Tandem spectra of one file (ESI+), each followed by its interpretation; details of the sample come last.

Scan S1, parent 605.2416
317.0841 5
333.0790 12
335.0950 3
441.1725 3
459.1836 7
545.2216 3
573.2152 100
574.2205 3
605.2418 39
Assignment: No confident match or formula. Collision energy 27.5.

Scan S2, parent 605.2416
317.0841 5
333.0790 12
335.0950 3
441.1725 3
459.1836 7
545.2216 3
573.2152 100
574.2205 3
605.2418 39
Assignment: No confident match or formula. Collision energy 27.5.

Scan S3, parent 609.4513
55.0551 15 C4H7+
67.0551 23 C5H7+
79.0549 16 C6H7+
81.0705 23 C6H9+
91.0547 14 C7H7+
93.0704 18 C7H9+
95.0860 19 C7H11+
105.0703 15 C8H9+
131.0857 13 C10H11+
143.0856 13 C11H11+
157.1013 13 C12H13+
169.1012 15 C13H13+
183.1167 14 C14H15+
609.4509 100 precursor
Assignment: The ion is C39H61O5+. Collision energy 27.5.

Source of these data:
Study organism: Bergenia purpurascens
Instrument: Q Exactive
Data set: Reference metabolome of Bergenia purpurascens, several tissues, redundant spectra removed
